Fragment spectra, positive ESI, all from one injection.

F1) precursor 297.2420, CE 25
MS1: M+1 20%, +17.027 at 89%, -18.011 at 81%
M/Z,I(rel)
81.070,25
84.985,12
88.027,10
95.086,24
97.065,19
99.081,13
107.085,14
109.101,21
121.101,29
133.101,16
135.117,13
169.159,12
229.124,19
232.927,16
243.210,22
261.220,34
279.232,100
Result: The ion is C18H33O3+. (p = 1.00). Elutes at 1334 s.
Peak assignments: 81.070 C6H9+; 95.086 C7H11+; 97.065 C6H9O+; 99.081 C6H11O+; 107.085 C8H11+; 109.101 C8H13+; 121.101 C9H13+; 133.101 C10H13+; 135.117 C10H15+; 169.159 C11H21O+; 243.210 C18H27+ loss of 3 H2O; 279.232 C18H31O2+ loss of H2O

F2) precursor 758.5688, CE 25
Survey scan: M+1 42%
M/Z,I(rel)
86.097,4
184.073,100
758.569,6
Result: phosphatidylcholine; PC 34:2; C42H80NO8P; [M+H]+. Elutes at 1330 s.
Peak assignments: 86.097 C5H12N+; 184.073 C5H15NO4P+; 758.569 C42H81NO8P+ (precursor)

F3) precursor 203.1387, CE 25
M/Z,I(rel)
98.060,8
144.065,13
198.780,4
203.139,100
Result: The ion is C9H19N2O3+. (p = 0.92). Elutes at 1344 s.
Peak assignments: 98.060 C5H8NO+; 144.065 C6H10NO3+ loss of C3H9N; 203.139 C9H19N2O3+ (precursor)

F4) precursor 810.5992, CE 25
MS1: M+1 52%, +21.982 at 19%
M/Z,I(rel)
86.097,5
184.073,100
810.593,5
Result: Lipid: PC 38:4 (C46H84NO8P, [M+H]+). Sum composition; the individual chains are not resolved. Elutes at 1332 s.
Peak assignments: 86.097 C5H12N+; 184.073 C5H15NO4P+; 810.593 C46H85NO8P+ (precursor)

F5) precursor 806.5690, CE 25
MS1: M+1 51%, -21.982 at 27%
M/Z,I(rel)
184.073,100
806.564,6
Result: phosphatidylcholine; PC 38:6; C46H80NO8P; [M+H]+. Elutes at 1335 s.
Peak assignments: 184.073 C5H15NO4P+; 806.564 C46H81NO8P+ (precursor)

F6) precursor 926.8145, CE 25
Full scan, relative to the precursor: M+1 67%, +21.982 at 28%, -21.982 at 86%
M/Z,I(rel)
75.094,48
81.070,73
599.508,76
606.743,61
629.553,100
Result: Lipid: TG 56:5 (C59H104O6, [M+NH4]+). Elutes at 1330 s.
Peak assignments: 81.070 C6H9+; 629.553 C41H73O4+

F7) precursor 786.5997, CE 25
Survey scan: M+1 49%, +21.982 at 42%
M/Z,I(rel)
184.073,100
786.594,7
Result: Lipid: PC 36:2 (C44H84NO8P, [M+H]+). Only the total of carbons and double bonds is known. Elutes at 1334 s.
Peak assignments: 184.073 C5H15NO4P+; 786.594 C44H85NO8P+ (precursor)

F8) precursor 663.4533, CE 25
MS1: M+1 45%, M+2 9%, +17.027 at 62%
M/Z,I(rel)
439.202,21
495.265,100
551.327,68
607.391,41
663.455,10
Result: [M+H]+, C42H63O4P, O(c1ccc(C(C)(C)C)cc1C(C)(C)C)P(=O)(Oc1ccc(C(C)(C)C)cc1C(C)(C)C)Oc1ccc(C(C)(C)C)cc1C(C)(C)C, Tris(2,4-di-tert-butylphenyl)phosphate [level 2]. Compound class: Organic phosphoric acids and derivatives. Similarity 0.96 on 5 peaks. Elutes at 1338 s.
Peak assignments: 439.202 C26H32O4P+; 495.265 C30H40O4P+; 551.327 C34H48O4P+; 607.391 C38H56O4P+ loss of C4H8; 663.455 C42H64O4P+ (precursor)

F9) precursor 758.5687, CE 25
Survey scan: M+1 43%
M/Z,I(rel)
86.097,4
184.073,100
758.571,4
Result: Lipid: PC 34:2 (C42H80NO8P, [M+H]+). Sum composition; the individual chains are not resolved. Elutes at 1344 s.
Peak assignments: 86.097 C5H12N+; 184.073 C5H15NO4P+; 758.571 C42H81NO8P+ (precursor)

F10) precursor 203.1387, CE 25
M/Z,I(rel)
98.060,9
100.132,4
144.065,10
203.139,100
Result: The ion is C9H19N2O3+. (p = 0.94). Elutes at 1335 s.
Peak assignments: 98.060 C5H8NO+; 144.065 C6H10NO3+ loss of C3H9N; 203.139 C9H19N2O3+ (precursor)

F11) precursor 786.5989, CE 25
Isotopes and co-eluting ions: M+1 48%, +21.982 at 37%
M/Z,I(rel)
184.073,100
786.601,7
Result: phosphatidylcholine; PC 36:2; C44H84NO8P; [M+H]+. Elutes at 1341 s.
Peak assignments: 184.073 C5H15NO4P+; 786.601 C44H85NO8P+ (precursor)

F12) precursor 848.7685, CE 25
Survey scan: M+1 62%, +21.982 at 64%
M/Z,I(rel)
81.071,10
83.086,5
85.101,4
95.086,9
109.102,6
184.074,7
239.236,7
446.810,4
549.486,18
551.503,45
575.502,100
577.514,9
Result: triacylglycerol; TG 50:2; C53H98O6; [M+NH4]+. Only the total of carbons and double bonds is known. Elutes at 1338 s.
Peak assignments: 81.071 C6H9+; 83.086 C6H11+; 85.101 C6H13+; 95.086 C7H11+; 109.102 C8H13+; 551.503 C35H67O4+; 575.502 C37H67O4+

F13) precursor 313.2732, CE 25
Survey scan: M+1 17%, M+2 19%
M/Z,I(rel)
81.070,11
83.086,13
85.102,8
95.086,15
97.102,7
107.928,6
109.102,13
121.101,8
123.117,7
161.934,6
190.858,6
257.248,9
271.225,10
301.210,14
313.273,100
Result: The ion is C19H37O3+. May be an in-source fragment. (p = 1.00). Elutes at 1334 s.
Peak assignments: 81.070 C6H9+; 83.086 C6H11+; 85.102 C6H13+; 95.086 C7H11+; 97.102 C7H13+; 109.102 C8H13+; 121.101 C9H13+; 123.117 C9H15+; 257.248 C16H33O2+ loss of C3H4O; 313.273 C19H37O3+ (precursor)

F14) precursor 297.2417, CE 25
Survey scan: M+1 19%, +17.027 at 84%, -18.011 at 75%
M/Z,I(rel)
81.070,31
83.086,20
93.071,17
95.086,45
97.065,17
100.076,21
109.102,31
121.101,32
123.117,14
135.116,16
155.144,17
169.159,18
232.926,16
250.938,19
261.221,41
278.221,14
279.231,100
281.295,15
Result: The ion is C18H33O3+. (p = 1.00). Elutes at 1341 s.
Peak assignments: 81.070 C6H9+; 83.086 C6H11+; 93.071 C7H9+; 95.086 C7H11+; 97.065 C6H9O+; 109.102 C8H13+; 121.101 C9H13+; 123.117 C9H15+; 135.116 C10H15+; 155.144 C10H19O+; 169.159 C11H21O+; 261.221 C18H29O+ loss of 2 H2O; 279.231 C18H31O2+ loss of H2O

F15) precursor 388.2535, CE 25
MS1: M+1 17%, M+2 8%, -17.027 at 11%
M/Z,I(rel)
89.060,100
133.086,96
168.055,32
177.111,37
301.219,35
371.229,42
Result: Octaethylene glycol, OCCOCCOCCOCCOCCOCCOCCOCCO or a close isomer (C16H34O9, [M+NH4]+). Class: Organooxygen compounds. (p = 0.91). Elutes at 1337 s.
Peak assignments: 89.060 C4H9O2+; 133.086 C6H13O3+; 371.229 C16H35O9+ loss of NH3
Possible structures for C16H34O9 [M+NH4]+ (probability): Octaethylene glycol, OCCOCCOCCOCCOCCOCCOCCOCCO (0.44); other (0.56)

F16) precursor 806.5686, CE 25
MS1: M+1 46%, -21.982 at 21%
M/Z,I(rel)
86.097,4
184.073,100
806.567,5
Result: Lipid PC 38:6 (C46H80NO8P, [M+H]+); chains and positions are not fixed. (p = 0.96). Elutes at 1343 s.
Peak assignments: 86.097 C5H12N+; 184.073 C5H15NO4P+; 806.567 C46H81NO8P+ (precursor)

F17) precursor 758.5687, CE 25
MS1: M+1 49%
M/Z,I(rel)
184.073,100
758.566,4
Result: Lipid: PC 34:2 (C42H80NO8P, [M+H]+). Elutes at 1337 s.
Peak assignments: 184.073 C5H15NO4P+; 758.566 C42H81NO8P+ (precursor)

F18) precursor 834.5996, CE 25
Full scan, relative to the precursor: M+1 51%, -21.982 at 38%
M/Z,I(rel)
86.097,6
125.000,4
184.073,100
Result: Level 3: PC 40:6 | C48H84NO8P | [M+H]+. Elutes at 1335 s.
Peak assignments: 86.097 C5H12N+; 125.000 C2H6O4P+; 184.073 C5H15NO4P+

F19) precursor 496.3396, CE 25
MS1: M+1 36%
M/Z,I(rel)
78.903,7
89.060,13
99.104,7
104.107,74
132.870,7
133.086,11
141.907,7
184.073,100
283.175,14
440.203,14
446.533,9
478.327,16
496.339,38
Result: [M+H]+ of LPC 16:0, C24H50NO7P (rule-based lipid annotation). Elutes at 1340 s.
Peak assignments: 104.107 C5H14NO+; 184.073 C5H15NO4P+; 496.339 C24H51NO7P+ (precursor)

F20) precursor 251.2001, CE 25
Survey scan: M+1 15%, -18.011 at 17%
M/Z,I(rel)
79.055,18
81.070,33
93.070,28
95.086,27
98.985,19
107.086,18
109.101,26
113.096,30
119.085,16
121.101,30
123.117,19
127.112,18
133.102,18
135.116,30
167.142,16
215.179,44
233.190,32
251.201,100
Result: The ion is C16H27O2+. (p = 1.00). Elutes at 1333 s.
Peak assignments: 79.055 C6H7+; 81.070 C6H9+; 93.070 C7H9+; 95.086 C7H11+; 107.086 C8H11+; 109.101 C8H13+; 113.096 C7H13O+; 119.085 C9H11+; 121.101 C9H13+; 123.117 C9H15+; 127.112 C8H15O+; 133.102 C10H13+; 135.116 C10H15+; 167.142 C11H19O+ loss of C5H8O; 215.179 C16H23+ loss of 2 H2O; 233.190 C16H25O+ loss of H2O; 251.201 C16H27O2+ (precursor)

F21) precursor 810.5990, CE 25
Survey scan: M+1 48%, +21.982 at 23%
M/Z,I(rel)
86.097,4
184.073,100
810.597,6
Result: Level 3: PC 38:4 | C46H84NO8P | [M+H]+. Sum composition; the individual chains are not resolved. Elutes at 1339 s.
Peak assignments: 86.097 C5H12N+; 184.073 C5H15NO4P+; 810.597 C46H85NO8P+ (precursor)

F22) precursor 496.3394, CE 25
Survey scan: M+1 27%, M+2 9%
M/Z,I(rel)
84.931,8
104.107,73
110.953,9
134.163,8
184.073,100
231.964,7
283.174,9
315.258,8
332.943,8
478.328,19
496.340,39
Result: lysophosphatidylcholine; LPC 16:0; C24H50NO7P; [M+H]+. Elutes at 1331 s.
Peak assignments: 104.107 C5H14NO+; 184.073 C5H15NO4P+; 478.328 C24H49NO6P+ loss of H2O; 496.340 C24H51NO7P+ (precursor)

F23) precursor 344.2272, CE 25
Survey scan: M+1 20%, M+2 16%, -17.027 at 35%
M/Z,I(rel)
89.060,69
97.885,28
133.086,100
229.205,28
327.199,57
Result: [M+NH4]+ of C14H30O8: heptaethylene glycol, OCCOCCOCCOCCOCCOCCOCCO. (p = 0.97). Elutes at 1342 s.
Peak assignments: 89.060 C4H9O2+ (piece *CCOCCO); 133.086 C6H13O3+ (piece *CCOCCOCCO)
Possible structures for C14H30O8 [M+NH4]+ (probability): heptaethylene glycol, OCCOCCOCCOCCOCCOCCOCCO (0.97); other (0.03)

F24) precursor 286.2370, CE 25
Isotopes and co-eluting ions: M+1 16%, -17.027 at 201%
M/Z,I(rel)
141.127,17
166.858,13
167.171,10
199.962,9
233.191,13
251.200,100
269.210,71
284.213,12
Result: Ion C16H32NO3+, likely [M+NH4]+ of C16H28O3; structure open. (p = 0.95). Elutes at 1338 s.
Peak assignments: 141.127 C9H17O+; 233.191 C16H25O+ loss of 2 H2O + NH3; 251.200 C16H27O2+ loss of H2O + NH3

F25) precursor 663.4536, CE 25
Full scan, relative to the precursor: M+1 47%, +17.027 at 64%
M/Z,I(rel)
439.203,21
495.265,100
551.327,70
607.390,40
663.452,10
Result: C42H63O4P, seen as [M+H]+. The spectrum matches Tris(2,4-di-tert-butylphenyl)phosphate, CC(C)(C)c1ccc(OP(=O)(Oc2ccc(C(C)(C)C)cc2C(C)(C)C)Oc2ccc(C(C)(C)C)cc2C(C)(C)C)c(C(C)(C)C)c1 (MSI level 2). A positional isomer or stereoisomer could give the same spectrum. Belongs to Organic phosphoric acids and derivatives. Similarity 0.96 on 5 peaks. Elutes at 1331 s.
Peak assignments: 439.203 C26H32O4P+; 495.265 C30H40O4P+; 551.327 C34H48O4P+; 607.390 C38H56O4P+ loss of C4H8; 663.452 C42H64O4P+ (precursor)

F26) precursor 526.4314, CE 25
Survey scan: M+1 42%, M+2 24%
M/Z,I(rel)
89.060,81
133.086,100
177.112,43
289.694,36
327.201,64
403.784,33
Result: Ion C27H60NO8+, likely [M+NH4]+ of C27H56O8; structure open. Class: Organooxygen compounds. (p = 0.96). Elutes at 1335 s.
Peak assignments: 327.201 C14H31O8+
Possible structures for C27H56O8 [M+NH4]+ (probability): CCCCCCCCCCCCCOCCOCCOCCOCCOCCOCCOCCO (0.19); CCCCCCCCCCCC(C)OCCOCCOCCOCCOCCOCCOCCO (in silico) (0.10); other (0.71)

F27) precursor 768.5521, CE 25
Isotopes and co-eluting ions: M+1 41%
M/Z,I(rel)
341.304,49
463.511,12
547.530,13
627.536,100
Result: Lipid PE 38:4 (C43H78NO8P, [M+H]+); chains and positions are not fixed. (p = 0.91). Elutes at 1339 s.
Peak assignments: 627.536 C41H71O4+

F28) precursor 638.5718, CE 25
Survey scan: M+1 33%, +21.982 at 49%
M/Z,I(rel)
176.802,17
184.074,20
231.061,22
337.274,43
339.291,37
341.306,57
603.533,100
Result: Lipid: DG 36:2 (C39H72O5, [M+NH4]+). Only the total of carbons and double bonds is known. Elutes at 1340 s.
Peak assignments: 337.274 C21H37O3+; 339.291 C21H39O3+; 341.306 C21H41O3+; 603.533 C39H71O4+ loss of H2O + NH3

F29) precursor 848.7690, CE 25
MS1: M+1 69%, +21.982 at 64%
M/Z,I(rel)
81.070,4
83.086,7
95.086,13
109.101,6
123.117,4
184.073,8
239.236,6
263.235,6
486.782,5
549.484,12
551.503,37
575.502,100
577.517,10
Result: triacylglycerol; TG 50:2; C53H98O6; [M+NH4]+. Only the total of carbons and double bonds is known. Elutes at 1330 s.
Peak assignments: 81.070 C6H9+; 83.086 C6H11+; 95.086 C7H11+; 109.101 C8H13+; 123.117 C9H15+; 551.503 C35H67O4+; 575.502 C37H67O4+

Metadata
Source: Mus musculus
Instrument: Thermo Q Exactive Plus Orbitrap
Method: positive mode, reversed phase C18
Treatment: 24 h fasting, no NAC
Genotype: wild type
Material: liver
Run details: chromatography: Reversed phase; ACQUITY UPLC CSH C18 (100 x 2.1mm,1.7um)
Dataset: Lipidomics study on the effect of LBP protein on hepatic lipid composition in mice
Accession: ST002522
